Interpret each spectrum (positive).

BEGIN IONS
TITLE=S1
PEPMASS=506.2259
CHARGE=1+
71.050 54 C4H7O+
85.029 100 C4H5O2+
129.055 73 C6H9O3+
147.065 24 C6H11O4+
175.039 8 C10H7O3+
181.086 40 C10H13O3+
205.086 6 C12H13O3+
207.065 89 C11H11O4+
247.096 9 C14H15O4+
344.148 46 C19H22NO5+
END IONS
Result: Ion formula C22H36NO12+; adduct and structure open. Class: Organooxygen compounds. Eluted at 4.5 min.

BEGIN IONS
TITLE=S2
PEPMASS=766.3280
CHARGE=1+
327.121 17 C19H19O5+
329.137 6 C19H21O5+
359.148 100 C20H23O6+
371.148 11 C21H23O6+
389.158 4 C21H25O7+
END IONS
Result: Likely formula C37H48O16 ([M+NH4]+, ion C37H52NO16+). Class: 2-arylbenzofuran flavonoids. Eluted at 4.7 min.

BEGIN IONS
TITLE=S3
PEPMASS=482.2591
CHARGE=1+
73.029 9
85.029 15 C4H5O2+
93.070 10 C7H9+
97.029 12 C5H5O2+
107.086 9 C8H11+
115.039 20 C5H7O3+
133.049 13 C5H9O4+
135.117 100 C10H15+
145.049 11 C6H9O4+
153.127 7 C10H17O+
END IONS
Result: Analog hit: a known compound | CC(O)C=CC1C(C)CC(OC2OC(COC3OCC(O)(CO)C3O)C(O)C(O)C2O)CC1(C)C | [M+NH4]+ | delta -42.0470 | -C3H6. Ion C21H40NO11+, neutral C21H36O11. Treat the relationship as a lead only. Eluted at 4.3 min.

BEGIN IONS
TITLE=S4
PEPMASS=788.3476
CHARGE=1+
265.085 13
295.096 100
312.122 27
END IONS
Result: No annotation. Eluted at 4.4 min.

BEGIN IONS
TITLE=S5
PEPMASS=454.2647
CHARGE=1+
73.029 35 C3H5O2+
85.029 64 C4H5O2+
97.029 40 C5H5O2+
115.039 45 C5H7O3+
125.132 24 C9H17+
127.039 44 C6H7O3+
133.050 12 C5H9O4+
145.049 100 C6H9O4+
147.080 13 C10H11O+
163.060 60 C6H11O5+
END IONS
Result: Likely formula C20H36O10 ([M+NH4]+, ion C20H40NO10+). Class: Fatty Acyls. Eluted at 5.2 min.

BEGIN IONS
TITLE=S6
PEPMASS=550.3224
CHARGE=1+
85.029 9 C4H5O2+
87.044 12 C4H7O2+
97.029 15 C5H5O2+
115.039 36 C5H7O3+
133.049 41 C5H9O4+
145.049 11 C6H9O4+
203.179 100 C15H23+
221.190 37 C15H25O+
295.103 10 C11H19O9+
335.223 8
END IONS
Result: Likely formula C26H44O11 ([M+NH4]+, ion C26H48NO11+). Class: Prenol lipids. Eluted at 5.5 min.

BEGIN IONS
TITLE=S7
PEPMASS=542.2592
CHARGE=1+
137.059 100 C8H9O2+
151.075 16 C9H11O2+
163.075 77 C10H11O2+
167.070 75 C9H11O3+
193.086 8 C11H13O3+
203.106 10 C13H15O2+
293.117 8 C19H17O3+
325.143 30
357.169 60
375.179 42 C21H27O6+
END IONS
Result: Likely formula C26H36O11 ([M+NH4]+, ion C26H40NO11+). Class: Lignan glycosides. Eluted at 4.6 min.

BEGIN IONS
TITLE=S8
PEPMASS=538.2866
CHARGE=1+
71.050 15 C4H7O+
83.050 6 C5H7O+
85.029 42 C4H5O2+
93.070 19 C7H9+
107.086 14 C8H11+
111.044 6 C6H7O2+
129.055 30 C6H9O3+
135.117 100 C10H15+
147.065 14 C6H11O4+
309.118 5 C12H21O9+
END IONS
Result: Likely formula C24H40O12 ([M+NH4]+, ion C24H44NO12+). Eluted at 4.9 min.

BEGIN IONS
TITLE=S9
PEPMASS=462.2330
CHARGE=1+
87.044 7 C4H7O2+
97.029 8 C5H5O2+
115.039 21 C5H7O3+
133.049 21 C5H9O4+
133.101 100 C10H13+
147.116 6 C11H15+
150.076 6 C5H12NO4+
175.111 6 C12H15O+
217.122 4 C14H17O2+
END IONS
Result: Likely formula C21H32O10 ([M+NH4]+, ion C21H36NO10+). Class: Prenol lipids. Eluted at 5.2 min.
Candidates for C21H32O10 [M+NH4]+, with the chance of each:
0.15 CC(C)c1ccc(COC2OC(COC3OCC(O)(CO)C3O)C(O)C(O)C2O)cc1 (in silico)
0.11 CC(C)c1ccc(COC2OC(COC3OCC(O)C(O)C3O)C(O)C(O)C2O)cc1
0.74 not listed

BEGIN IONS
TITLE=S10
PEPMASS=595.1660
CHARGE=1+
69.034 8 C4H5O+
71.050 9 C4H7O+
85.029 100 C4H5O2+
97.029 21 C5H5O2+
127.039 42 C6H7O3+
129.055 11 C6H9O3+
133.050 9 C5H9O4+
145.049 43 C6H9O4+
287.054 82 C15H11O6+
397.094 14 C21H17O8+
END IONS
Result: Ion formula C27H31O15+; adduct and structure open. Eluted at 4.9 min.

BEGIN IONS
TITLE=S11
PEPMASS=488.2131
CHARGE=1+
85.029 42 C4H5O2+
97.029 20 C5H5O2+
99.044 8 C5H7O2+
103.039 55 C4H7O3+
109.028 12 C6H5O2+
127.039 100 C6H7O3+
145.049 79 C6H9O4+
163.060 31 C6H11O5+
187.060 7
271.081 12 C12H15O7+
END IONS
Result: Level 3: related to the [M+NH4]+ ion of 2-(hydroxymethyl)-6-[[3,4,5-trihydroxy-6-(4-prop-2-enylphenoxy)oxan-2-yl]methoxy]oxane-3,4,5-triol, C=CCc1ccc(OC2OC(COC3OC(CO)C(O)C(O)C3O)C(O)C(O)C2O)cc1, with +C (+12.0000 Da). So [M+NH4]+ of C22H30O11. The formula is firmer than the structure. Eluted at 5.4 min.

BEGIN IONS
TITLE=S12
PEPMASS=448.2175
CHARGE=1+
73.029 37 C3H5O2+
85.029 66 C4H5O2+
97.029 47 C5H5O2+
115.039 64 C5H7O3+
119.086 26 C9H11+
127.039 44 C6H7O3+
133.049 32 C5H9O4+
145.049 100 C6H9O4+
163.060 40 C6H11O5+
299.148 19 C15H23O6+
END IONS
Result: Likely formula C20H30O10 ([M+NH4]+, ion C20H34NO10+). Eluted at 4.6 min.

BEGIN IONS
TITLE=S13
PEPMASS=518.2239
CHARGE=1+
85.029 43 C4H5O2+
97.029 17 C5H5O2+
99.044 12 C5H7O2+
103.039 66 C4H7O3+
109.028 12 C6H5O2+
127.039 100 C6H7O3+
145.049 92 C6H9O4+
163.060 45 C6H11O5+
195.101 23 C11H15O3+
271.080 17 C12H15O7+
END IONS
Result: Likely formula C23H32O12 ([M+NH4]+, ion C23H36NO12+). Class: Saccharolipids. Eluted at 5.3 min.
Candidates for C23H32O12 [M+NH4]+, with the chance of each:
0.22 C=CCc1cc(OC)c(OC2OC(COC(=O)CC(C)(O)CC(=O)O)C(O)C(O)C2O)c(OC)c1 (in silico)
0.78 not listed

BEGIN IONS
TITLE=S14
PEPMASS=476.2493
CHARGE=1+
71.050 38 C4H7O+
85.029 66 C4H5O2+
129.054 48 C6H9O3+
133.101 100 C10H13+
147.065 19 C6H11O4+
147.117 8 C11H15+
149.096 11 C10H13O+
164.091 9 C6H14NO4+
175.111 9 C12H15O+
217.122 8 C14H17O2+
END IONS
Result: Likely formula C22H34O10 ([M+NH4]+, ion C22H38NO10+). Eluted at 5.2 min.

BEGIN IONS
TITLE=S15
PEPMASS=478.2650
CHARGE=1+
71.050 48 C4H7O+
85.029 100 C4H5O2+
107.086 6 C8H11+
111.044 7 C6H7O2+
127.039 7 C6H7O3+
129.054 71 C6H9O3+
135.117 26 C10H15+
145.050 6 C6H9O4+
147.065 24 C6H11O4+
164.093 12 C6H14NO4+
END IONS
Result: Likely formula C22H36O10 ([M+NH4]+, ion C22H40NO10+). Class: Prenol lipids. Eluted at 5.3 min.
Candidates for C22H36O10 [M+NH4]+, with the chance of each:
0.12 CC1OC(OCC2OC(OCC3=CCC4CC3C4(C)C)C(O)C(O)C2O)C(O)C(O)C1O (in silico)
0.10 C=C1C(OC2OC(COC3OC(C)C(O)C(O)C3O)C(O)C(O)C2O)CC2CC1C2(C)C
0.78 not listed

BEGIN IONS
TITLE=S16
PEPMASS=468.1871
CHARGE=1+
103.039 23 C4H7O3+
127.039 32 C6H7O3+
144.081 22 C10H10N+
145.049 23 C6H9O4+
186.091 81 C12H12NO+
204.102 100 C12H14NO2+
252.101 30 C16H14NO2+
270.112 27 C16H16NO3+
432.164 51 C22H26NO8+ (loss of 2 H2O)
450.174 28 C22H28NO9+ (loss of H2O)
END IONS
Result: Likely formula C22H29NO10 ([M+H]+, ion C22H30NO10+). Eluted at 5.0 min.
Candidates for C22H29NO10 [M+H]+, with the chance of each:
0.11 CC(O)(CC(=O)O)CC(=O)OCC1OC(OCCc2c[nH]c3ccccc23)C(O)C(O)C1O (in silico)
0.89 not listed

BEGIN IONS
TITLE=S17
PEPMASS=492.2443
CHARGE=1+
85.029 11 C4H5O2+
127.039 5 C6H7O3+
133.101 100 C10H13+
145.049 11 C6H9O4+
END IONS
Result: Likely formula C22H34O11 ([M+NH4]+, ion C22H38NO11+). Eluted at 4.9 min.
Candidates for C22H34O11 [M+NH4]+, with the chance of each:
0.10 CC(C)c1ccc(COC2OC(COC3OC(CO)C(O)C(O)C3O)C(O)C(O)C2O)cc1 (in silico)
0.03 CC(C)c1ccc(COC2OC(CO)C(OC3OC(CO)C(O)C(O)C3O)C(O)C2O)cc1 (in silico)
0.87 not listed

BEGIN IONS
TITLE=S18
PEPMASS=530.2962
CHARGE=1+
241.195 6 C18H25+
287.200 100 C19H27O2+
315.195 71
333.206 18 C20H29O4+
END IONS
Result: Likely formula C26H40O10 ([M+NH4]+, ion C26H44NO10+). Eluted at 5.5 min.

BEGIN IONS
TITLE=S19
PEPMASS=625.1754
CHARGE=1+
313.070 85 C17H13O6+
343.080 100 C18H15O7+
353.102 7 C20H17O6+
367.081 84 C20H15O7+
379.081 10
391.079 11
397.091 63 C21H17O8+
409.090 49
427.101 55 C22H19O9+
445.112 60 C22H21O10+
END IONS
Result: Ion formula C28H33O16+; adduct and structure open. Class: Flavonoids. Eluted at 4.1 min.

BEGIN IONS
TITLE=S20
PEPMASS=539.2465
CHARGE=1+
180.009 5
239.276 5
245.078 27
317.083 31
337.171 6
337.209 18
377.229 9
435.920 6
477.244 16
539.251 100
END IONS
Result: No confident match or formula. Eluted at 5.3 min.

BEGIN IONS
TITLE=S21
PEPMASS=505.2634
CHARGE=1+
87.044 6 C4H7O2+
97.029 6 C5H5O2+
115.039 13 C5H7O3+
119.086 16 C9H11+
133.049 11 C5H9O4+
133.101 17 C10H13+
175.148 100 C13H19+
193.158 12 C13H21O+
211.169 10 C13H23O2+
END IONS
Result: Ion formula C24H41O11+; adduct and structure open. Eluted at 4.3 min.

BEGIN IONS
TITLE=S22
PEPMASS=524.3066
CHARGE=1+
69.034 7
85.029 12 C4H5O2+
87.044 13 C4H7O2+
97.029 21 C5H5O2+
115.039 53 C5H7O3+
133.049 51 C5H9O4+
145.049 10 C6H9O4+
150.076 10 C5H12NO4+
177.163 100 C13H21+
195.174 43 C13H23O+
END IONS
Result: [M+NH4]+ of C24H42O11; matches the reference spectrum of O(C1CC(C)C(C=CC(C)O)C(C)(C)C1)C1OC(COC2OCC(O)(CO)C2O)C(O)C(O)C1O. Stereochemistry is not determined. Class: Lipids and lipid-like molecules > Prenol lipids. Eluted at 4.7 min.

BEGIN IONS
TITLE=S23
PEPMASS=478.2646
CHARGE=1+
71.050 46 C4H7O+
81.070 41 C6H9+
85.029 100 C4H5O2+
93.070 10 C7H9+
129.055 63 C6H9O3+
135.117 53 C10H15+
137.132 33 C10H17+
145.049 14 C6H9O4+
147.065 24 C6H11O4+
164.091 19 C6H14NO4+
END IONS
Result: Likely formula C22H36O10 ([M+NH4]+, ion C22H40NO10+). Class: Prenol lipids. Eluted at 4.8 min.
Candidates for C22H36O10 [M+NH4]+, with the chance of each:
0.12 CC1OC(OCC2OC(OCC3=CCC4CC3C4(C)C)C(O)C(O)C2O)C(O)C(O)C1O (in silico)
0.10 C=C1C(OC2OC(COC3OC(C)C(O)C(O)C3O)C(O)C(O)C2O)CC2CC1C2(C)C
0.78 not listed

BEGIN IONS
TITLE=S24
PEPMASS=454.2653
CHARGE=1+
57.034 20 C3H5O+
73.029 77 C3H5O2+
85.029 100 C4H5O2+
97.029 77 C5H5O2+
115.039 98 C5H7O3+
127.039 51 C6H7O3+
133.049 22 C5H9O4+
145.049 98 C6H9O4+
150.076 15 C5H12NO4+
163.060 25 C6H11O5+
END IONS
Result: Likely formula C20H36O10 ([M+NH4]+, ion C20H40NO10+). Class: Fatty Acyls. Eluted at 5.6 min.

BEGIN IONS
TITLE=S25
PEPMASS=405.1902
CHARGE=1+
131.049 4 C9H7O+
161.059 7 C10H9O2+
163.075 22 C10H11O2+
167.070 100 C9H11O3+
181.086 7 C10H13O3+
193.086 28 C11H13O3+
323.127 4 C20H19O4+ (loss of C2H10O3)
355.153 6 C21H23O5+ (loss of CH6O2)
END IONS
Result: Ion formula C22H29O7+; adduct and structure open. Eluted at 4.6 min.

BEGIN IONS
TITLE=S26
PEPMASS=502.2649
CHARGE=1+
69.034 8 C4H5O+
85.029 8 C4H5O2+
87.044 14 C4H7O2+
97.029 17 C5H5O2+
115.039 49 C5H7O3+
133.049 46 C5H9O4+
145.049 7 C6H9O4+
150.076 10 C5H12NO4+
173.132 100 C13H17+
305.174 6 C18H25O4+
END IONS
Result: Likely formula C24H36O10 ([M+NH4]+, ion C24H40NO10+). Eluted at 5.5 min.

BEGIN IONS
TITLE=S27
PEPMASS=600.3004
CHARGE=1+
163.075 24 C10H11O2+
167.070 100 C9H11O3+
177.091 7 C11H13O2+
181.086 15 C10H13O3+
193.086 35 C11H13O3+
233.116 11 C14H17O3+
237.112 7 C13H17O4+
355.153 29
387.180 24
405.190 58 C22H29O7+
END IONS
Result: Likely formula C29H42O12 ([M+NH4]+, ion C29H46NO12+). Eluted at 4.6 min.

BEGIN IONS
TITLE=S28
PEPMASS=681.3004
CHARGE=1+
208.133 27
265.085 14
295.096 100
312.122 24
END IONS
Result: Unassigned. Eluted at 4.3 min.

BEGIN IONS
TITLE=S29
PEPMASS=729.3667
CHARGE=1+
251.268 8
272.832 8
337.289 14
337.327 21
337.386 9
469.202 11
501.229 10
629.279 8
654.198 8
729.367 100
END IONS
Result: No annotation. Eluted at 5.9 min.

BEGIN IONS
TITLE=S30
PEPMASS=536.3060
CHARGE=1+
85.029 34 C4H5O2+
119.085 12 C9H11+
129.054 29 C6H9O3+
133.101 18 C10H13+
147.065 14 C6H11O4+
175.148 78 C13H19+
193.158 25 C13H21O+
207.065 100 C11H11O4+
211.169 53 C13H23O2+
374.159 29 C17H26O9+•
END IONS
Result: Likely formula C25H42O11 ([M+NH4]+, ion C25H46NO11+). Eluted at 4.7 min.

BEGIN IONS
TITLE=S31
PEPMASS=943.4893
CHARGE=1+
71.050 9 C4H7O+
85.029 25 C4H5O2+
127.040 8 C6H7O3+
129.055 10 C6H9O3+
205.071 12 C8H13O6+
251.179 44 C19H23+
253.196 12 C19H25+
269.189 100 C19H25O+
287.201 10 C19H27O2+
637.324 9
END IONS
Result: Likely formula C47H74O19 ([M+H]+, ion C47H75O19+). Class: Steroids and steroid derivatives. Eluted at 4.8 min.

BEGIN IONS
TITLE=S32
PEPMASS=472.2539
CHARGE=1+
187.111 10 C13H15O+
201.127 13 C14H17O+
205.122 8 C13H17O2+
219.137 6 C14H19O2+
229.122 30 C15H17O2+
247.132 100 C15H19O3+
265.143 7 C15H21O4+
END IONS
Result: Likely formula C23H34O9 ([M+NH4]+, ion C23H38NO9+). Class: Prenol lipids. Eluted at 4.6 min.

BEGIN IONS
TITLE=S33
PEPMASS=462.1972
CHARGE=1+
85.029 43 C4H5O2+
97.029 18 C5H5O2+
103.039 47 C4H7O3+
109.029 13 C6H5O2+
127.039 100 C6H7O3+
145.049 87 C6H9O4+
163.060 57 C6H11O5+
187.060 6 C8H11O5+
271.080 17 C12H15O7+
289.090 8 C12H17O8+
END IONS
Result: Likely formula C20H28O11 ([M+NH4]+, ion C20H32NO11+). Class: Saccharolipids. Eluted at 4.9 min.
Candidates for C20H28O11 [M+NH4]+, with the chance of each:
0.19 CC(O)(CC(=O)O)CC(=O)OCC1OC(OCCc2ccc(O)cc2)C(O)C(O)C1O (in silico)
0.81 not listed

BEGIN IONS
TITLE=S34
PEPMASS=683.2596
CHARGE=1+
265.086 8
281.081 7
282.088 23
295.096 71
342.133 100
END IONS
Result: Unknown. Eluted at 4.7 min.

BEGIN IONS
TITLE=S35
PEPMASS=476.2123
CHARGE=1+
69.034 21 C4H5O+
85.029 22 C4H5O2+
87.044 41 C4H7O2+
97.029 39 C5H5O2+
115.039 100 C5H7O3+
133.049 100 C5H9O4+
137.059 7
145.049 12 C6H9O4+
150.076 13 C5H12NO4+
165.091 48 C10H13O2+
END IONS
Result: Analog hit: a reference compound | CC(C)=CCc1cc(OC2OC(COC3OCC(O)(CO)C3O)C(O)C(O)C2O)ccc1O | [M+NH4]+ | delta -14.0157 | -CH2. Formula C21H30O11, [M+NH4]+. Probably one CH2 fewer (demethylated form or lower homolog); the site is not known. The link is tentative. Eluted at 4.8 min.

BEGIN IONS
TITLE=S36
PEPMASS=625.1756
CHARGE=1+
71.050 6 C4H7O+
85.029 12 C4H5O2+
301.070 10 C16H13O6+
317.065 100 C16H13O7+
END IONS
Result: Ion formula C28H33O16+; adduct and structure open. Class: Flavonoids. Eluted at 4.6 min.

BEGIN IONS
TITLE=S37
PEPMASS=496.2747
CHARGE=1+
71.050 16 C4H7O+
79.055 4 C6H7+
85.029 40 C4H5O2+
93.070 12 C7H9+
107.086 10 C8H11+
129.054 31 C6H9O3+
135.117 100 C10H15+
147.065 14 C6H11O4+
309.118 4 C12H21O9+
END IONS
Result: Likely formula C22H38O11 ([M+NH4]+, ion C22H42NO11+). Eluted at 4.3 min.

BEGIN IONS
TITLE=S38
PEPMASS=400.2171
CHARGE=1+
57.034 11 C3H5O+
69.034 10 C4H5O+
73.029 39 C3H5O2+
85.029 68 C4H5O2+
97.029 41 C5H5O2+
115.039 57 C5H7O3+
127.039 39 C6H7O3+
133.049 34 C5H9O4+
145.049 100 C6H9O4+
163.060 38 C6H11O5+
END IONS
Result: Likely formula C16H30O10 ([M+NH4]+, ion C16H34NO10+). Class: Fatty Acyls. Eluted at 4.0 min.
Candidates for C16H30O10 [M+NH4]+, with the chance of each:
0.10 CC(C)CCOC1OC(COC2OCC(O)C(O)C2O)C(O)C(O)C1O
0.08 CCCCCOC1OC(COC2OCC(O)C(O)C2O)C(O)C(O)C1O (in silico)
0.82 not listed

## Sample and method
Species: Laurus nobilis
Acquired on: Orbitrap Fusion
Material: stem
Setting: botanical garden, adult live plants
Study: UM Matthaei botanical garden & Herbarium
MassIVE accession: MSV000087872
